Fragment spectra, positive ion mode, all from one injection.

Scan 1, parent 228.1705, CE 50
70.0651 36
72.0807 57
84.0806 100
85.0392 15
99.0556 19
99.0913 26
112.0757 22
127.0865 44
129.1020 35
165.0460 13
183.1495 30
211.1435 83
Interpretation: The ion is C11H22N3O2+. (p = 0.97). Eluted at 962 s.
Peak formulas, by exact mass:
211.1435: C11H19N2O2+ (loss of NH3)
183.1495: C10H19N2O+ (loss of CH3NO)
129.1020: C6H13N2O+ (loss of C5H9NO)
127.0865: C6H11N2O+
112.0757: C6H10NO+
99.0913: C5H11N2+
99.0556: C4H7N2O+
85.0392: C3H5N2O+
84.0806: C5H10N+
72.0807: C4H10N+
70.0651: C4H8N+

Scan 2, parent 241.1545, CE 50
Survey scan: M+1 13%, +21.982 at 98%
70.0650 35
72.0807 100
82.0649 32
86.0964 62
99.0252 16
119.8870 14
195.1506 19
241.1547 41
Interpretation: The ion is C12H21N2O3+. (p = 1.00). Eluted at 962 s.
Peak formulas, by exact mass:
241.1547: C12H21N2O3+ precursor
86.0964: C5H12N+
82.0649: C5H8N+
72.0807: C4H10N+
70.0650: C4H8N+

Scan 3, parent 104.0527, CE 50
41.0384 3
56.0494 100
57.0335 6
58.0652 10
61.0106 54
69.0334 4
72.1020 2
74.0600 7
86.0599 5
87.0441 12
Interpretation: The ion is C4H10NS+. Possibly formed in the source. (p = 1.00). Eluted at 962 s.
Peak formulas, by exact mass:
61.0106: C2H5S+ (loss of C2H5N)
58.0652: C3H8N+ (loss of CH2S)
56.0494: C3H6N+ (loss of CH4S)

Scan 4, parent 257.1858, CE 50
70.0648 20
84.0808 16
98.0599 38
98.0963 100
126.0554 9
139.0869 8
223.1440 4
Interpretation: The ion is C13H25N2O3+. (p = 0.97). Eluted at 962 s.
Peak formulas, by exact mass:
223.1440: C12H19N2O2+ (loss of CH6O)
139.0869: C7H11N2O+
126.0554: C6H8NO2+
98.0963: C6H12N+
98.0599: C5H8NO+
84.0808: C5H10N+
70.0648: C4H8N+

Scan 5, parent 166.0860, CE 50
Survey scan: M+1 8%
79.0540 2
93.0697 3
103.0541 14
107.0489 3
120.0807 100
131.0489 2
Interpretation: Neutral formula C9H11NO2 ([M+H]+); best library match Phenylalanine, SMILES NC(Cc1ccccc1)C(=O)O. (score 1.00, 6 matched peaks). Eluted at 962 s.
Peak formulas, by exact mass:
131.0489: C9H7O+ (loss of H2O + NH3)
120.0807: C8H10N+ (loss of CH2O2)
107.0489: C7H7O+ (loss of C2H5NO)
103.0541: C8H7+ (loss of CH5NO2)
93.0697: C7H9+ (loss of C2H3NO2)
79.0540: C6H7+ (loss of C3H5NO2)

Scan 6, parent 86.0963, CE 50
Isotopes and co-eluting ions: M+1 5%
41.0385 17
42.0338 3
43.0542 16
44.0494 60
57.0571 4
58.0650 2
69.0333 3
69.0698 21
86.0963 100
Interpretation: The ion is C5H12N+. Possibly formed in the source. (p = 1.00). Eluted at 962 s.
Peak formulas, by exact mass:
86.0963: C5H12N+ precursor
69.0698: C5H9+ (loss of NH3)
44.0494: C2H6N+ (loss of C3H6)
43.0542: C3H7+ (loss of C2H5N)
42.0338: C2H4N+ (loss of C3H8)
41.0385: C3H5+ (loss of C2H7N)

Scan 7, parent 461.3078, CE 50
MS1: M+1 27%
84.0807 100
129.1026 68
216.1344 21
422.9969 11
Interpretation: Ion C20H41N6O6+, likely [M+H]+ of C20H40N6O6; structure open. (p = 0.95). Eluted at 963 s.
Peak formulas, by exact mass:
216.1344: C9H18N3O3+
129.1026: C6H13N2O+
84.0807: C5H10N+

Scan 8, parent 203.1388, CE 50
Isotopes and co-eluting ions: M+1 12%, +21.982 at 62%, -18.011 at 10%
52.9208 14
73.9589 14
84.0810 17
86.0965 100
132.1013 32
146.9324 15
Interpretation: Ion C9H19N2O3+, likely [M+H]+ of C9H18N2O3; structure open. (p = 0.96). Eluted at 963 s.
Peak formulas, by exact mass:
132.1013: C6H14NO2+ (loss of C3H5NO)
86.0965: C5H12N+
84.0810: C5H10N+
Possible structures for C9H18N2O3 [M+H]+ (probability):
Ala-Leu, CC(C)CC(NC(=O)C(C)N)C(=O)O: 38%
Ala-Ile, CCC(C)C(NC(=O)C(C)N)C(=O)O: 10%
something else: 52%

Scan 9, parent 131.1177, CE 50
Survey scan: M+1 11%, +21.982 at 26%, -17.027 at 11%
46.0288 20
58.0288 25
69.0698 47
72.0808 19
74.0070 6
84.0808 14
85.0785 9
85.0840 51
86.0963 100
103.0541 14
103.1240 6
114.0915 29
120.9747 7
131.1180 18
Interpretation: Ion C6H15N2O+, likely [M+H]+ of C6H14N2O; structure open. (p = 0.96). Eluted at 963 s.
Peak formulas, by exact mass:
131.1180: C6H15N2O+ precursor
114.0915: C6H12NO+ (loss of NH3)
86.0963: C5H12N+ (loss of CH3NO)
84.0808: C5H10N+ (loss of CH5NO)
72.0808: C4H10N+ (loss of C2H5NO)
69.0698: C5H9+ (loss of CH6N2O)
58.0288: C2H4NO+ (loss of C4H11N)
46.0288: CH4NO+ (loss of C5H11N)
Possible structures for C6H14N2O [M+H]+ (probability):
N-(5-aminopentyl)formamide, NCCCCCNC=O: 45%
something else: 55%

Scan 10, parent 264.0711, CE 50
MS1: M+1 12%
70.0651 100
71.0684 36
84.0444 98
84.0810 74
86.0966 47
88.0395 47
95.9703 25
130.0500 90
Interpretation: Ion C9H14NO8+, likely [M+H]+ of C9H13NO8; structure open. (p = 0.83). Eluted at 963 s.
Peak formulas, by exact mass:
130.0500: C5H8NO3+
88.0395: C3H6NO2+
86.0966: C5H12N+
84.0810: C5H10N+
84.0444: C4H6NO+
70.0651: C4H8N+

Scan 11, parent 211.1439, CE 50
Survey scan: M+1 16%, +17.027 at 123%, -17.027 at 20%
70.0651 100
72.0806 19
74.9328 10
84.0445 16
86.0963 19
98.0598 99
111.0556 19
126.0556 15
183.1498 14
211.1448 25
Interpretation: The ion is C11H19N2O2+. (p = 1.00). Eluted at 963 s.
Peak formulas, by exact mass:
211.1448: C11H19N2O2+ precursor
183.1498: C10H19N2O+ (loss of CO)
126.0556: C6H8NO2+ (loss of C5H11N)
111.0556: C5H7N2O+
98.0598: C5H8NO+
86.0963: C5H12N+
84.0445: C4H6NO+
72.0806: C4H10N+
70.0651: C4H8N+

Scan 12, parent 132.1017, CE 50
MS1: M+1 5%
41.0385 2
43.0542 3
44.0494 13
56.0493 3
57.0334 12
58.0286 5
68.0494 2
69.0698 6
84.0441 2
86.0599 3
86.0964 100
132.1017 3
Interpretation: [M+H]+ of C6H13NO2. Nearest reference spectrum Leucine, CC(C)CC(N)C(=O)O; the fit is partial, so an isomer is as likely. Alternative with the same formula: Norleucine (CCCCC(N)C(=O)O). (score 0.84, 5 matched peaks) Possibly an in-source product of scan 8. Eluted at 963 s.
Peak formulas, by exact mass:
132.1017: C6H14NO2+ precursor
86.0964: C5H12N+ (loss of CH2O2)
69.0698: C5H9+ (loss of CH5NO2)
44.0494: C2H6N+ (loss of C4H8O2)
43.0542: C3H7+ (loss of C3H7NO2)
41.0385: C3H5+ (loss of C3H9NO2)

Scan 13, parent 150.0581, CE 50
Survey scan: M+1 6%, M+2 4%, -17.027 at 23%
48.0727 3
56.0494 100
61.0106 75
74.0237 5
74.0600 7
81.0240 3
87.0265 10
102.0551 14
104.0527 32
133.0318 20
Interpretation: Methionine, C5H11NO2S, [M+H]+, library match (level 2). SMILES CSCCC(N)C(=O)O. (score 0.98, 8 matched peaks). Eluted at 963 s.
Peak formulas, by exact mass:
133.0318: C5H9O2S+ (loss of NH3)
104.0527: C4H10NS+ (loss of CH2O2)
102.0551: C4H8NO2+ (loss of CH4S)
87.0265: C4H7S+ (loss of CH5NO2)
74.0600: C3H8NO+ (loss of C2H4OS)
74.0237: C2H4NO2+ (loss of C3H8S)
61.0106: C2H5S+ (loss of C3H7NO2)
56.0494: C3H6N+ (loss of C2H6O2S)

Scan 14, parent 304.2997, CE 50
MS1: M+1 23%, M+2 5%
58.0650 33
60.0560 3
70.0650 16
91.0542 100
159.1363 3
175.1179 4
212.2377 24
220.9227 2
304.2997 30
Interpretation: The ion is C21H38N+. Likely class: Benzene and substituted derivatives. (p = 1.00). Eluted at 963 s.
Peak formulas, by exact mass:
304.2997: C21H38N+ precursor
212.2377: C14H30N+ (loss of C7H8)
91.0542: C7H7+
70.0650: C4H8N+
58.0650: C3H8N+

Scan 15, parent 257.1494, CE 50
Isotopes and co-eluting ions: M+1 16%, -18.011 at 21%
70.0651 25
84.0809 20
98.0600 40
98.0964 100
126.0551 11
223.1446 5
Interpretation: Ion C12H21N2O4+, likely [M+H]+ of C12H20N2O4; structure open. (p = 0.76). Eluted at 963 s.
Peak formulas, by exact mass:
126.0551: C6H8NO2+
98.0964: C6H12N+
98.0600: C5H8NO+
84.0809: C5H10N+
70.0651: C4H8N+
Possible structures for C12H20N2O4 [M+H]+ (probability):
CCC(C)C(NC(=O)CN1CCCC1=O)C(=O)O: 10%
CC(C)CC(NC(=O)C1CCCN1C=O)C(=O)O (in silico): 6%
CCC(C)C(NC(=O)C1CCCN1C=O)C(=O)O (in silico): 5%
CC(C)CC(NC(=O)CN1CCCC1=O)C(=O)O: 3%
something else: 76%

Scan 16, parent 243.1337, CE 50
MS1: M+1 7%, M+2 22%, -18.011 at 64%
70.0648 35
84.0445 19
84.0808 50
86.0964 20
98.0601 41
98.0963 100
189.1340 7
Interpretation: The ion is C11H19N2O4+. (p = 0.99). Eluted at 963 s.
Peak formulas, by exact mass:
98.0963: C6H12N+
98.0601: C5H8NO+
86.0964: C5H12N+
84.0808: C5H10N+
84.0445: C4H6NO+
70.0648: C4H8N+

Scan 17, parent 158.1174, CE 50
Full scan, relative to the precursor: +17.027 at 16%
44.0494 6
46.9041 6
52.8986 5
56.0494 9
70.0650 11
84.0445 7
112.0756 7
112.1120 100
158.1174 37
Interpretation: Ion C8H16NO2+, likely [M+H]+ of C8H15NO2; structure open. (p = 0.82). Eluted at 964 s.
Peak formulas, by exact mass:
158.1174: C8H16NO2+ precursor
112.1120: C7H14N+ (loss of CH2O2)
112.0756: C6H10NO+ (loss of C2H6O)
84.0445: C4H6NO+ (loss of C4H10O)
70.0650: C4H8N+ (loss of C4H8O2)
56.0494: C3H6N+
44.0494: C2H6N+
Possible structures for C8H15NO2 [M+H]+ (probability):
2-(ethenylamino)-4-methylpentanoic acid, C=CNC(CC(C)C)C(=O)O: 18%
2-methyl-4-(2-methylpropyl)-1,3-oxazolidin-5-one, CC(C)CC1NC(C)OC1=O: 9%
2-(pentylideneamino)propanoic acid, CCCCC=NC(C)C(=O)O: 6%
C=CNC(C(=O)O)C(C)CC (in silico): 5%
something else: 62%

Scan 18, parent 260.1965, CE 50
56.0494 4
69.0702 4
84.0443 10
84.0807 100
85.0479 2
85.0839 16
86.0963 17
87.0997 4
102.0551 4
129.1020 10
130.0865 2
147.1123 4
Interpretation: Ion C12H26N3O3+, likely [M+H]+ of C12H25N3O3; structure open. (p = 0.94). Eluted at 964 s.
Peak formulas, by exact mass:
147.1123: C6H15N2O2+
129.1020: C6H13N2O+
102.0551: C4H8NO2+
86.0963: C5H12N+
84.0807: C5H10N+
84.0443: C4H6NO+

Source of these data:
Species: Escherichia coli
Mass spectrometer: Thermo Orbitrap Exploris 240
Strain: clinical isolate
Treatment: untreated growth control
Material: culture supernatant
Time: 0 h
Title: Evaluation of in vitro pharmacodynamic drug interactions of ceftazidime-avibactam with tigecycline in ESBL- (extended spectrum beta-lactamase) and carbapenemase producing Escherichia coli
